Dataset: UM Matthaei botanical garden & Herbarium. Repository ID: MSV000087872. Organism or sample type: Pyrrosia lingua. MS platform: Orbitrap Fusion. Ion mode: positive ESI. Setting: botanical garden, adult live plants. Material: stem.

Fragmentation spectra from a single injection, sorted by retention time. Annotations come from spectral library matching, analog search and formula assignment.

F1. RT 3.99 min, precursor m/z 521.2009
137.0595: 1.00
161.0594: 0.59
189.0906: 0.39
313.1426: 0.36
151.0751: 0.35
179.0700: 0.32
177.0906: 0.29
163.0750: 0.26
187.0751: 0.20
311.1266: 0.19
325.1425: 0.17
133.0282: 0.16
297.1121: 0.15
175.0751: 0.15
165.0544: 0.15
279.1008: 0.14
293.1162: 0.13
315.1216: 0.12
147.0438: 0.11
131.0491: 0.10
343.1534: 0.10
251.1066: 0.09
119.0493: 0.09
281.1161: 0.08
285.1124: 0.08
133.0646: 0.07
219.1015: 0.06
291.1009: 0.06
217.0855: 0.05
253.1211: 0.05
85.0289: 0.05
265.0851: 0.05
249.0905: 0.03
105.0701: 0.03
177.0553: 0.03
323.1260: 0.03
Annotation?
The ion is C26H33O11+. Estimated probability 0.97.
Annotated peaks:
- m/z 343.1534 C20H23O5+
- m/z 325.1425 C20H21O4+
- m/z 315.1216 C18H19O5+
- m/z 313.1426 C19H21O4+
- m/z 311.1266 C19H19O4+
- m/z 297.1121 C18H17O4+
- m/z 293.1162 C19H17O3+
- m/z 285.1124 C17H17O4+
- m/z 281.1161 C18H17O3+
- m/z 279.1008 C18H15O3+
- m/z 265.0851 C17H13O3+
- m/z 251.1066 C17H15O2+
- m/z 219.1015 C13H15O3+
- m/z 217.0855 C13H13O3+
- m/z 189.0906 C12H13O2+
- m/z 187.0751 C12H11O2+
- m/z 179.0700 C10H11O3+
- m/z 177.0906 C11H13O2+
- m/z 175.0751 C11H11O2+
- m/z 165.0544 C9H9O3+
- m/z 163.0750 C10H11O2+
- m/z 161.0594 C10H9O2+
- m/z 151.0751 C9H11O2+
- m/z 147.0438 C9H7O2+
- m/z 137.0595 C8H9O2+
- m/z 133.0646 C9H9O+
- m/z 133.0282 C8H5O2+
- m/z 131.0491 C9H7O+
- m/z 119.0493 C8H7O+
- m/z 85.0289 C4H5O2+

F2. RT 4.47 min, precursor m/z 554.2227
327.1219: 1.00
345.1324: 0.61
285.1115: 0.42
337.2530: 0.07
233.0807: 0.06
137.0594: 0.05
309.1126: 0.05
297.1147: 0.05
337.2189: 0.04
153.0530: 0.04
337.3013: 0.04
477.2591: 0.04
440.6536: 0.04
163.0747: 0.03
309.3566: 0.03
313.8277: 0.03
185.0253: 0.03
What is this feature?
C26H36NO12+; most likely C26H32O12 as [M+NH4]+. No structure assigned. Class: 2-arylbenzofuran flavonoids. Estimated probability 0.98.
Annotated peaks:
- m/z 345.1324 C19H21O6+
- m/z 327.1219 C19H19O5+
- m/z 285.1115 C17H17O4+
- m/z 233.0807 C13H13O4+
- m/z 137.0594 C8H9O2+

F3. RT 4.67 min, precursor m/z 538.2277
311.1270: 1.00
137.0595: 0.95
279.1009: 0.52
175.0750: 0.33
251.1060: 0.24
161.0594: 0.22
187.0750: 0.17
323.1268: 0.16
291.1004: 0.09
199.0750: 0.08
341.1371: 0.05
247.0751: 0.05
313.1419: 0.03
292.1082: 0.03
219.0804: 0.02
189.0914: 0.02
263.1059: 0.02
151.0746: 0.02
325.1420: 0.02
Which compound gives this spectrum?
Level 3: C26H32O11 | [M+NH4]+ | Dehydrodiconiferyl alcohol 4-O-beta-D-glucopyranoside or isomer | O1C(CO)C(O)C(O)C(O)C1Oc1ccc(C2Oc3c(OC)cc(C=CCO)cc3C2CO)cc1OC.
Annotated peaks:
- m/z 341.1371 C20H21O5+
- m/z 311.1270 C19H19O4+
- m/z 291.1004 C19H15O3+
- m/z 279.1009 C18H15O3+
- m/z 251.1060 C17H15O2+
- m/z 247.0751 C17H11O2+
- m/z 219.0804 C16H11O+
- m/z 199.0750 C13H11O2+
- m/z 187.0750 C12H11O2+
- m/z 175.0750 C11H11O2+
- m/z 161.0594 C10H9O2+
- m/z 137.0595 C8H9O2+

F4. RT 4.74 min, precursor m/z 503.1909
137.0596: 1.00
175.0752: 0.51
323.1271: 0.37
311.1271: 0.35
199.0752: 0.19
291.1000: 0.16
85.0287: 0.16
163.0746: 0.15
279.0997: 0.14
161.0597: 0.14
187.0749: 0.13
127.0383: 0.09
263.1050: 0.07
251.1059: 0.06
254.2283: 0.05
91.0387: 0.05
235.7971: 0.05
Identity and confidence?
The ion is C26H31O10+. Estimated probability 1.00.
Annotated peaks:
- m/z 323.1271 C20H19O4+
- m/z 311.1271 C19H19O4+
- m/z 251.1059 C17H15O2+
- m/z 199.0752 C13H11O2+
- m/z 187.0749 C12H11O2+
- m/z 175.0752 C11H11O2+
- m/z 163.0746 C10H11O2+
- m/z 161.0597 C10H9O2+
- m/z 137.0596 C8H9O2+
- m/z 127.0383 C6H7O3+
- m/z 91.0387 C3H7O3+
- m/z 85.0287 C4H5O2+

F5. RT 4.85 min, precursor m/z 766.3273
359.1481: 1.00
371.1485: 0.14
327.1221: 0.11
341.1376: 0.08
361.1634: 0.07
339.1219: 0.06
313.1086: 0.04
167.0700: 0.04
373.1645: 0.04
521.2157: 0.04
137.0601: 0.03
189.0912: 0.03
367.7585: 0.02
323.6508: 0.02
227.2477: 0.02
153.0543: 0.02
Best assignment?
C37H52NO16+; most likely C37H48O16 as [M+NH4]+. No structure assigned. Class: 2-arylbenzofuran flavonoids. Estimated probability 0.98.
Annotated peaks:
- m/z 371.1485 C21H23O6+
- m/z 361.1634 C20H25O6+
- m/z 359.1481 C20H23O6+
- m/z 341.1376 C20H21O5+
- m/z 339.1219 C20H19O5+
- m/z 327.1221 C19H19O5+

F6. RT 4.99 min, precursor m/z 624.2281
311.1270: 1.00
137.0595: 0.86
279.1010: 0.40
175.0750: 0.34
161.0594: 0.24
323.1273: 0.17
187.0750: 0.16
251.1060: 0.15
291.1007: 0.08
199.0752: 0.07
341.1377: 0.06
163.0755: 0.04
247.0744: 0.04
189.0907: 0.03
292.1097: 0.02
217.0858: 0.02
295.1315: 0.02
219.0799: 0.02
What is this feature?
C29H38NO14+; most likely C29H34O14 as [M+NH4]+. No structure assigned. Class: 2-arylbenzofuran flavonoids. Estimated probability 0.91.
Annotated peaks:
- m/z 341.1377 C20H21O5+
- m/z 323.1273 C20H19O4+
- m/z 311.1270 C19H19O4+
- m/z 291.1007 C19H15O3+
- m/z 279.1010 C18H15O3+
- m/z 251.1060 C17H15O2+
- m/z 247.0744 C17H11O2+
- m/z 199.0752 C13H11O2+
- m/z 187.0750 C12H11O2+
- m/z 175.0750 C11H11O2+
- m/z 163.0755 C10H11O2+
- m/z 161.0594 C10H9O2+
- m/z 137.0595 C8H9O2+
Possible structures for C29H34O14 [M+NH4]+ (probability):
- 0.10 COc1cc(C2Oc3c(OC)cc(C=CCOC4OC(COC(=O)CC(=O)O)C(O)C(O)C4O)cc3C2CO)ccc1O (in silico)
- 0.90 none of these

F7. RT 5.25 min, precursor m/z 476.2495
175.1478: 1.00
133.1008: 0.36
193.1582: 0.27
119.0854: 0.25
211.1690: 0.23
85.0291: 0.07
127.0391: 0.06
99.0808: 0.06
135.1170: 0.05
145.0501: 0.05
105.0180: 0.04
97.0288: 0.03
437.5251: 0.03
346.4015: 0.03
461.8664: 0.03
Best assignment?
C22H38NO10+; most likely C22H34O10 as [M+NH4]+. No structure assigned. Estimated probability 0.94.
Annotated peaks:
- m/z 211.1690 C13H23O2+
- m/z 193.1582 C13H21O+
- m/z 175.1478 C13H19+
- m/z 145.0501 C6H9O4+
- m/z 135.1170 C10H15+
- m/z 133.1008 C10H13+
- m/z 127.0391 C6H7O3+
- m/z 119.0854 C9H11+
- m/z 99.0808 C6H11O+
- m/z 85.0291 C4H5O2+
Possible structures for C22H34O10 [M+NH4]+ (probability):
- 0.38 CC1=CC(=O)CC(C)(C)C1CCC(C)OC1OC(COC(=O)CC(=O)O)C(O)C(O)C1O
- 0.04 CC(=O)CCC1=C(C)CC(OC2OC(COC(=O)CC(=O)O)C(O)C(O)C2O)CC1(C)C (in silico)
- 0.58 none of these

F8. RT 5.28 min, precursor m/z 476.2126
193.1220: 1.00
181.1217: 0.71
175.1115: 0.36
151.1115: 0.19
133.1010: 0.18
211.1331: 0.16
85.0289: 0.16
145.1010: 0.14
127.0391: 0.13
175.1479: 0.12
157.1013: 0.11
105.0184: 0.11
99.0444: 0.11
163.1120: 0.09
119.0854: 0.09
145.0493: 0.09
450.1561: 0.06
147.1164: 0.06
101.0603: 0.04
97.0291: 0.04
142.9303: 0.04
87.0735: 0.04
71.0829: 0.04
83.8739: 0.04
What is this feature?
C21H34NO11+; most likely C21H30O11 as [M+NH4]+. No structure assigned. Estimated probability 0.95.
Annotated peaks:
- m/z 211.1331 C12H19O3+
- m/z 193.1220 C12H17O2+
- m/z 181.1217 C11H17O2+
- m/z 175.1479 C13H19+
- m/z 175.1115 C12H15O+
- m/z 163.1120 C11H15O+
- m/z 157.1013 C12H13+
- m/z 151.1115 C10H15O+
- m/z 147.1164 C11H15+
- m/z 145.1010 C11H13+
- m/z 145.0493 C6H9O4+
- m/z 133.1010 C10H13+
- m/z 127.0391 C6H7O3+
- m/z 119.0854 C9H11+
- m/z 105.0184 C3H5O4+
- m/z 101.0603 C5H9O2+
- m/z 99.0444 C5H7O2+
- m/z 97.0291 C5H5O2+
- m/z 85.0289 C4H5O2+

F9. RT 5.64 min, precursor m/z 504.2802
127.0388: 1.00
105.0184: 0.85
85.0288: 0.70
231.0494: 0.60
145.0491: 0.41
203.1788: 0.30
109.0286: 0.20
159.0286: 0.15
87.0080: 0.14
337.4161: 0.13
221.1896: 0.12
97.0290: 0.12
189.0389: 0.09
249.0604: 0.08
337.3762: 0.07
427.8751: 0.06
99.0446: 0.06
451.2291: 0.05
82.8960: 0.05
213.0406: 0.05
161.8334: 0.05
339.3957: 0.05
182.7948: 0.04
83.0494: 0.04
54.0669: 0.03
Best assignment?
C24H42NO10+; most likely C24H38O10 as [M+NH4]+. No structure assigned. Estimated probability 0.94.
Annotated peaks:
- m/z 249.0604 C9H13O8+
- m/z 231.0494 C9H11O7+
- m/z 221.1896 C15H25O+
- m/z 213.0406 C9H9O6+
- m/z 203.1788 C15H23+
- m/z 189.0389 C7H9O6+
- m/z 159.0286 C6H7O5+
- m/z 145.0491 C6H9O4+
- m/z 127.0388 C6H7O3+
- m/z 109.0286 C6H5O2+
- m/z 105.0184 C3H5O4+
- m/z 99.0446 C5H7O2+
- m/z 97.0290 C5H5O2+
- m/z 87.0080 C3H3O3+
- m/z 85.0288 C4H5O2+

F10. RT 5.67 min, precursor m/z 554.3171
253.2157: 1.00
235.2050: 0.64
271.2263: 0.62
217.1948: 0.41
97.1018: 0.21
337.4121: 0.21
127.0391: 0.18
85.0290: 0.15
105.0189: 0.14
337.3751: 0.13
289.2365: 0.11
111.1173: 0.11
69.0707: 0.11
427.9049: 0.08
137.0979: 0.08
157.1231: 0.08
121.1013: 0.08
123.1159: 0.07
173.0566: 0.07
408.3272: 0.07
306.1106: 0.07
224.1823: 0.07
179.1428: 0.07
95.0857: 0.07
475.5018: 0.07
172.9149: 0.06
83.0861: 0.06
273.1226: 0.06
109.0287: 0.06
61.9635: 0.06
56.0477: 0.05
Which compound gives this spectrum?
C25H48NO12+; most likely C25H44O12 as [M+NH4]+. No structure assigned. Estimated probability 0.96.
Annotated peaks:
- m/z 289.2365 C16H33O4+
- m/z 271.2263 C16H31O3+
- m/z 253.2157 C16H29O2+
- m/z 235.2050 C16H27O+
- m/z 217.1948 C16H25+
- m/z 179.1428 C12H19O+
- m/z 157.1231 C9H17O2+
- m/z 127.0391 C6H7O3+
- m/z 121.1013 C9H13+
- m/z 111.1173 C8H15+
- m/z 109.0287 C6H5O2+
- m/z 105.0189 C3H5O4+
- m/z 97.1018 C7H13+
- m/z 95.0857 C7H11+
- m/z 85.0290 C4H5O2+
- m/z 83.0861 C6H11+
- m/z 69.0707 C5H9+

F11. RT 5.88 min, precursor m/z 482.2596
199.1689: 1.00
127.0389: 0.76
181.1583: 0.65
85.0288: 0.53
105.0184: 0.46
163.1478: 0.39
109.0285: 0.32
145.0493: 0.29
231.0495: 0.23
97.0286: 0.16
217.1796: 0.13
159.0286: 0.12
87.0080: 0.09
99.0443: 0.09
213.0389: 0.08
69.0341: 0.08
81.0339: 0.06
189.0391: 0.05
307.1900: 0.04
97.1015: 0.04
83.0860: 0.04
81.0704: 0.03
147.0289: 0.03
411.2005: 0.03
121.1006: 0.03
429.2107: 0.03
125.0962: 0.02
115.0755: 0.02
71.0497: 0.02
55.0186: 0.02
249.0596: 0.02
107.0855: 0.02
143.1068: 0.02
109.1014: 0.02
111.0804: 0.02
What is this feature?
C21H40NO11+; most likely C21H36O11 as [M+NH4]+. No structure assigned. Estimated probability 0.99.
Annotated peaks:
- m/z 231.0495 C9H11O7+
- m/z 217.1796 C12H25O3+
- m/z 213.0389 C9H9O6+
- m/z 199.1689 C12H23O2+
- m/z 189.0391 C7H9O6+
- m/z 181.1583 C12H21O+
- m/z 163.1478 C12H19+
- m/z 159.0286 C6H7O5+
- m/z 145.0493 C6H9O4+
- m/z 127.0389 C6H7O3+
- m/z 109.0285 C6H5O2+
- m/z 105.0184 C3H5O4+
- m/z 99.0443 C5H7O2+
- m/z 97.0286 C5H5O2+
- m/z 87.0080 C3H3O3+
- m/z 85.0288 C4H5O2+
- m/z 81.0339 C5H5O+
- m/z 69.0341 C4H5O+

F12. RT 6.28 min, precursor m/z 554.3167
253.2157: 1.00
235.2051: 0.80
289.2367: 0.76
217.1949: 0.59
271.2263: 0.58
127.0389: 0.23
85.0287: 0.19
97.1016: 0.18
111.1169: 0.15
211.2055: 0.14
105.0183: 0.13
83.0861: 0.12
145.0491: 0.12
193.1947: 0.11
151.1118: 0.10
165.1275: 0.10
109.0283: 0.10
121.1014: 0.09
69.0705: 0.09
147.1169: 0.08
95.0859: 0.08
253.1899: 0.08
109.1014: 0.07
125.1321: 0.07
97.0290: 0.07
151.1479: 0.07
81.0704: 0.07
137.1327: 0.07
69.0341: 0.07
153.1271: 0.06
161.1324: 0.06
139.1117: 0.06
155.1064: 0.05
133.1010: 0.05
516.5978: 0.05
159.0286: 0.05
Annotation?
C25H48NO12+; most likely C25H44O12 as [M+NH4]+. No structure assigned. Estimated probability 0.97.
Annotated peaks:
- m/z 289.2367 C16H33O4+
- m/z 271.2263 C16H31O3+
- m/z 253.2157 C16H29O2+
- m/z 235.2051 C16H27O+
- m/z 217.1949 C16H25+
- m/z 211.2055 C14H27O+
- m/z 193.1947 C14H25+
- m/z 165.1275 C11H17O+
- m/z 161.1324 C12H17+
- m/z 159.0286 C6H7O5+
- m/z 155.1064 C9H15O2+
- m/z 153.1271 C10H17O+
- m/z 151.1479 C11H19+
- m/z 151.1118 C10H15O+
- m/z 147.1169 C11H15+
- m/z 145.0491 C6H9O4+
- m/z 139.1117 C9H15O+
- m/z 137.1327 C10H17+
- m/z 133.1010 C10H13+
- m/z 127.0389 C6H7O3+
- m/z 125.1321 C9H17+
- m/z 121.1014 C9H13+
- m/z 111.1169 C8H15+
- m/z 109.1014 C8H13+
- m/z 109.0283 C6H5O2+
- m/z 105.0183 C3H5O4+
- m/z 97.1016 C7H13+
- m/z 97.0290 C5H5O2+
- m/z 95.0859 C7H11+
- m/z 85.0287 C4H5O2+
- m/z 83.0861 C6H11+
- m/z 81.0704 C6H9+
- m/z 69.0705 C5H9+
- m/z 69.0341 C4H5O+

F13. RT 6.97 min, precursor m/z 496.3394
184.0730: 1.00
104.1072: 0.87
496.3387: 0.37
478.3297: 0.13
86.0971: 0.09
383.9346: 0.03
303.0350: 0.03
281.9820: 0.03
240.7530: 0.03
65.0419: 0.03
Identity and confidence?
lysophosphatidylcholine; LPC 16:0; C24H50NO7P; [M+H]+.
Annotated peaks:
- m/z 496.3387 C24H51NO7P+ precursor
- m/z 478.3297 C24H49NO6P+
- m/z 184.0730 C5H15NO4P+
- m/z 104.1072 C5H14NO+
- m/z 86.0971 C5H12N+

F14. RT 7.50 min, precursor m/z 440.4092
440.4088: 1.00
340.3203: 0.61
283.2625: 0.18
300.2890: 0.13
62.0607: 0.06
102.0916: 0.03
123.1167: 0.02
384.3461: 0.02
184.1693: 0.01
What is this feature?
C27H54NO3+; most likely C27H53NO3 as [M+H]+. No structure assigned. Class: Fatty Acyls. Estimated probability 0.97.
Annotated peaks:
- m/z 440.4088 C27H54NO3+ precursor
- m/z 340.3203 C21H42NO2+
- m/z 300.2890 C18H38NO2+
- m/z 283.2625 C18H35O2+
- m/z 102.0916 C5H12NO+
- m/z 62.0607 C2H8NO+
Possible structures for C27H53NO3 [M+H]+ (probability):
- 0.20 CCCCCCCCCCCCCCCC(=O)OCCN1C(C)(C)CC(O)CC1(C)C (in silico)
- 0.80 none of these

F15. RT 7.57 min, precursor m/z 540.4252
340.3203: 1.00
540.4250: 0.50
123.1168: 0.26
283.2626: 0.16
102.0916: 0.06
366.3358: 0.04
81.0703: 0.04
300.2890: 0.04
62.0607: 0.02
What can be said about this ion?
The ion is C31H58NO6+. Class: Fatty Acyls. Estimated probability 0.99.
Annotated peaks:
- m/z 540.4250 C31H58NO6+ precursor
- m/z 366.3358 C23H44NO2+
- m/z 340.3203 C21H42NO2+
- m/z 283.2626 C18H35O2+
- m/z 123.1168 C9H15+
- m/z 102.0916 C5H12NO+

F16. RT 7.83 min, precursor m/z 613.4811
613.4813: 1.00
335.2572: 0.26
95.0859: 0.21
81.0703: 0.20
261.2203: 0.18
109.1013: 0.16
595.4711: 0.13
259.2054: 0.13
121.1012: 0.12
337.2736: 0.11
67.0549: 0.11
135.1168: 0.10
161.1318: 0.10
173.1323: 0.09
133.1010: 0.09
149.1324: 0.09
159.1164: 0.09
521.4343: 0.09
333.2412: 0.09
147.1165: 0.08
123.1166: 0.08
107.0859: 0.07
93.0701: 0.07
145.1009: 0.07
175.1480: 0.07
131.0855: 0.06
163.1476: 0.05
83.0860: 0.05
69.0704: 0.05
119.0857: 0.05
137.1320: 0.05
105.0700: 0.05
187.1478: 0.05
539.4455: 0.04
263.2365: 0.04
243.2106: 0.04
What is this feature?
C39H65O5+; most likely C39H64O5 as [M+H]+. No structure assigned. Class: Glycerolipids. Estimated probability 0.98.
Annotated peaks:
- m/z 613.4813 C39H65O5+ precursor
- m/z 595.4711 C39H63O4+
- m/z 539.4455 C36H59O3+
- m/z 521.4343 C36H57O2+
- m/z 337.2736 C21H37O3+
- m/z 335.2572 C21H35O3+
- m/z 333.2412 C21H33O3+
- m/z 263.2365 C18H31O+
- m/z 261.2203 C18H29O+
- m/z 259.2054 C18H27O+
- m/z 243.2106 C18H27+
- m/z 187.1478 C14H19+
- m/z 175.1480 C13H19+
- m/z 173.1323 C13H17+
- m/z 163.1476 C12H19+
- m/z 161.1318 C12H17+
- m/z 159.1164 C12H15+
- m/z 149.1324 C11H17+
- m/z 147.1165 C11H15+
- m/z 145.1009 C11H13+
- m/z 137.1320 C10H17+
- m/z 135.1168 C10H15+
- m/z 133.1010 C10H13+
- m/z 131.0855 C10H11+
- m/z 123.1166 C9H15+
- m/z 121.1012 C9H13+
- m/z 119.0857 C9H11+
- m/z 109.1013 C8H13+
- m/z 107.0859 C8H11+
- m/z 105.0700 C8H9+
- m/z 95.0859 C7H11+
- m/z 93.0701 C7H9+
- m/z 83.0860 C6H11+
- m/z 81.0703 C6H9+
- m/z 69.0704 C5H9+
- m/z 67.0549 C5H7+

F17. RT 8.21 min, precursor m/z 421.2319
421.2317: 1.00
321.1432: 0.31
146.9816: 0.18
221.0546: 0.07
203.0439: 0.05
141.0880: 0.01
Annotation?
C18H39NaO7P+; most likely C18H39O7P as [M+Na]+. No structure assigned. Estimated probability 1.00.
Annotated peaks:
- m/z 421.2317 C18H39NaO7P+ precursor
- m/z 321.1432 C12H27NaO6P+
- m/z 221.0546 C6H15NaO5P+
- m/z 203.0439 C6H13NaO4P+
- m/z 146.9816 C2H5NaO4P+
Possible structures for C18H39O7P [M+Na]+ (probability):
- 0.17 Tri(butoxyethyl)phosphate, CCCCOCCOP(=O)(OCCOCCCC)OCCOCCCC
- 0.83 none of these

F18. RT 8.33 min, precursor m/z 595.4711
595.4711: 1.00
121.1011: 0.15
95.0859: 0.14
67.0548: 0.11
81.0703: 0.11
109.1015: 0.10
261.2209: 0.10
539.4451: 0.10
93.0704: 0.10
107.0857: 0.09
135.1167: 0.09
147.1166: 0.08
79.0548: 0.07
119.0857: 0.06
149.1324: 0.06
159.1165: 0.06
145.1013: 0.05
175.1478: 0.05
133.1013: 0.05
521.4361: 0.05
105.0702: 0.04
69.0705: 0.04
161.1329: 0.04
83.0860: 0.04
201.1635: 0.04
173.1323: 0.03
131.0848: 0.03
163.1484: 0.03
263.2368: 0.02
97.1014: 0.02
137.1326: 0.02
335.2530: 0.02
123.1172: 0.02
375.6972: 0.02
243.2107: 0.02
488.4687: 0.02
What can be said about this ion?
The ion is C39H63O4+. Class: Glycerolipids. Estimated probability 0.99.
Annotated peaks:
- m/z 595.4711 C39H63O4+ precursor
- m/z 539.4451 C36H59O3+
- m/z 521.4361 C36H57O2+
- m/z 263.2368 C18H31O+
- m/z 261.2209 C18H29O+
- m/z 243.2107 C18H27+
- m/z 201.1635 C15H21+
- m/z 175.1478 C13H19+
- m/z 173.1323 C13H17+
- m/z 163.1484 C12H19+
- m/z 161.1329 C12H17+
- m/z 159.1165 C12H15+
- m/z 149.1324 C11H17+
- m/z 147.1166 C11H15+
- m/z 145.1013 C11H13+
- m/z 137.1326 C10H17+
- m/z 135.1167 C10H15+
- m/z 133.1013 C10H13+
- m/z 131.0848 C10H11+
- m/z 123.1172 C9H15+
- m/z 121.1011 C9H13+
- m/z 119.0857 C9H11+
- m/z 109.1015 C8H13+
- m/z 107.0857 C8H11+
- m/z 105.0702 C8H9+
- m/z 97.1014 C7H13+
- m/z 95.0859 C7H11+
- m/z 93.0704 C7H9+
- m/z 83.0860 C6H11+
- m/z 81.0703 C6H9+
- m/z 79.0548 C6H7+
- m/z 69.0705 C5H9+
- m/z 67.0548 C5H7+

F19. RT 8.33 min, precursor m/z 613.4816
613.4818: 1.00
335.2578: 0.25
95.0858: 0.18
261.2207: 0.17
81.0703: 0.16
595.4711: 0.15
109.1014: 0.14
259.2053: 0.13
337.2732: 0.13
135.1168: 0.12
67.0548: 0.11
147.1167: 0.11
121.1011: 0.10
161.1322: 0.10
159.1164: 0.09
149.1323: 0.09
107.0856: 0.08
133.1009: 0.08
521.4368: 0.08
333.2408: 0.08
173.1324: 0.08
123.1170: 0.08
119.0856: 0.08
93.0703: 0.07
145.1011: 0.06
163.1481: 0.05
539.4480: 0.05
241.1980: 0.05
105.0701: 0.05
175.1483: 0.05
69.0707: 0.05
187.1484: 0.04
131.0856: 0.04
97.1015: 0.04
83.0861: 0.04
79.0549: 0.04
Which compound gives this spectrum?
The ion is C39H65O5+. Estimated probability 1.00.
Annotated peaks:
- m/z 613.4818 C39H65O5+ precursor
- m/z 595.4711 C39H63O4+
- m/z 539.4480 C36H59O3+
- m/z 521.4368 C36H57O2+
- m/z 337.2732 C21H37O3+
- m/z 335.2578 C21H35O3+
- m/z 261.2207 C18H29O+
- m/z 259.2053 C18H27O+
- m/z 187.1484 C14H19+
- m/z 175.1483 C13H19+
- m/z 173.1324 C13H17+
- m/z 163.1481 C12H19+
- m/z 161.1322 C12H17+
- m/z 159.1164 C12H15+
- m/z 149.1323 C11H17+
- m/z 147.1167 C11H15+
- m/z 145.1011 C11H13+
- m/z 135.1168 C10H15+
- m/z 133.1009 C10H13+
- m/z 131.0856 C10H11+
- m/z 123.1170 C9H15+
- m/z 121.1011 C9H13+
- m/z 119.0856 C9H11+
- m/z 109.1014 C8H13+
- m/z 107.0856 C8H11+
- m/z 105.0701 C8H9+
- m/z 97.1015 C7H13+
- m/z 95.0858 C7H11+
- m/z 93.0703 C7H9+
- m/z 83.0861 C6H11+
- m/z 81.0703 C6H9+
- m/z 79.0549 C6H7+
- m/z 69.0707 C5H9+
- m/z 67.0548 C5H7+
